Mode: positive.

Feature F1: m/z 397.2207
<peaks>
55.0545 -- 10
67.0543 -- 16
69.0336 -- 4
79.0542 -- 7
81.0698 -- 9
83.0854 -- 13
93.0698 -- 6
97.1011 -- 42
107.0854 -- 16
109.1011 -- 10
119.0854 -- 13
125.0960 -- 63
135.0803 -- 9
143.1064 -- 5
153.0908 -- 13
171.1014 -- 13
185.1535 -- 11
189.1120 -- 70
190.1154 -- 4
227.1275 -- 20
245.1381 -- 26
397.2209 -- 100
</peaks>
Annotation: Composition C21H33O7+; not identified further. May be an in-source fragment. (p = 0.93). Elutes at 348 s.
Peak formulas, by exact mass: 55.0545 C4H7+; 67.0543 C5H7+; 69.0336 C4H5O+; 79.0542 C6H7+; 81.0698 C6H9+; 83.0854 C6H11+; 93.0698 C7H9+; 97.1011 C7H13+; 107.0854 C8H11+; 109.1011 C8H13+; 119.0854 C9H11+; 125.0960 C8H13O+; 135.0803 C9H11O+; 143.1064 C8H15O2+; 153.0908 C9H13O2+; 171.1014 C9H15O3+; 185.1535 C11H21O2+; 189.1120 C9H17O4+; 227.1275 C12H19O4+; 245.1381 C12H21O5+; 397.2209 C21H33O7+ (precursor)

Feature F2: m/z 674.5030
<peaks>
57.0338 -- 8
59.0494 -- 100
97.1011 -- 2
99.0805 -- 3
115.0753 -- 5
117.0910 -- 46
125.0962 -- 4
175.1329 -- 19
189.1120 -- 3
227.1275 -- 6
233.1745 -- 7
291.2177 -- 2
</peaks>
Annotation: PPG (11), CC(O)COC(C)COC(C)COC(C)COC(C)COC(C)COC(C)COC(C)COC(C)COC(C)COC(C)CO; C33H68O12, [M+NH4]+. No standard was run. Class: Organooxygen compounds. (p = 0.93). Elutes at 348 s.
Ranked candidates for C33H68O12 [M+NH4]+: PPG (11), CC(O)COC(C)COC(C)COC(C)COC(C)COC(C)COC(C)COC(C)COC(C)COC(C)COC(C)CO (93%); other (7%)
Peak formulas, by exact mass: 57.0338 C3H5O+; 59.0494 C3H7O+; 115.0753 C6H11O2+; 117.0910 C6H13O2+; 175.1329 C9H19O3+; 227.1275 C12H19O4+; 233.1745 C12H25O4+

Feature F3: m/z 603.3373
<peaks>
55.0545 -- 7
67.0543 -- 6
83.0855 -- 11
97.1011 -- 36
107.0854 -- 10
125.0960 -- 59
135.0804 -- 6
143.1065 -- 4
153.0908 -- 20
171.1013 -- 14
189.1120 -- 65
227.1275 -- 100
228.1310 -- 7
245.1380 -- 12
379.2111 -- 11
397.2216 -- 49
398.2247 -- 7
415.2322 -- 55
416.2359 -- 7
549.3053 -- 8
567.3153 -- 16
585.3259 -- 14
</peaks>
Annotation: Composition C30H51O12+; not identified further. (p = 0.97). Elutes at 349 s.
Peak formulas, by exact mass: 55.0545 C4H7+; 67.0543 C5H7+; 83.0855 C6H11+; 97.1011 C7H13+; 107.0854 C8H11+; 125.0960 C8H13O+; 135.0804 C9H11O+; 143.1065 C8H15O2+; 153.0908 C9H13O2+; 171.1013 C9H15O3+; 189.1120 C9H17O4+; 227.1275 C12H19O4+; 245.1380 C12H21O5+; 379.2111 C21H31O6+; 397.2216 C21H33O7+; 415.2322 C21H35O8+; 549.3053 C30H45O9+ (loss of 3 H2O); 567.3153 C30H47O10+ (loss of 2 H2O); 585.3259 C30H49O11+ (loss of H2O)

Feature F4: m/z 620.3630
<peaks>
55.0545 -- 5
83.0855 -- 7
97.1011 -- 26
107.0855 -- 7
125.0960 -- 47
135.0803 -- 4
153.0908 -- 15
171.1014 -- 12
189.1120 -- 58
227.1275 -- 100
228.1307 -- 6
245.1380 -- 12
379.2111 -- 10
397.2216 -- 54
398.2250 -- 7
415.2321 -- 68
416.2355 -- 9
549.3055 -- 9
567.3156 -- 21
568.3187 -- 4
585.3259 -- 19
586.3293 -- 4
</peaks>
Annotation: Best ion formula, uncertain: C30H54NO12+. Elutes at 349 s.
Peak formulas, by exact mass: 55.0545 C4H7+; 83.0855 C6H11+; 97.1011 C7H13+; 107.0855 C8H11+; 125.0960 C8H13O+; 135.0803 C9H11O+; 153.0908 C9H13O2+; 171.1014 C9H15O3+; 189.1120 C9H17O4+; 227.1275 C12H19O4+; 245.1380 C12H21O5+; 397.2216 C21H33O7+; 415.2321 C21H35O8+; 549.3055 C30H45O9+ (loss of H9NO3); 567.3156 C30H47O10+ (loss of 2 H2O + NH3); 585.3259 C30H49O11+ (loss of H2O + NH3)

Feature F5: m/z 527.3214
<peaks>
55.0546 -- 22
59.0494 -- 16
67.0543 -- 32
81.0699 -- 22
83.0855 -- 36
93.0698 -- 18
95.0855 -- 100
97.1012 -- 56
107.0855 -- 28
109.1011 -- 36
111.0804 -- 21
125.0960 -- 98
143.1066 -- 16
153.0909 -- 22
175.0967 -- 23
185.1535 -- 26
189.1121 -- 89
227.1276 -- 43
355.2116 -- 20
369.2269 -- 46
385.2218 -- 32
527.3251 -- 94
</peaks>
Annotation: Unknown. Elutes at 350 s.

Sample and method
Source given for the study: built environment
Instrument: Q Exactive
Study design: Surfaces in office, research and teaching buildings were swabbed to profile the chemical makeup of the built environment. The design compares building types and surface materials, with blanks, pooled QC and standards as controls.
This injection: setting: office building; material: metal surface swab; extract: 50% ethanol; method: C18 positive ESI Q Exactive Plus; surface location: building_door_handle
Project: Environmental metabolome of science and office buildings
Tags: built environment
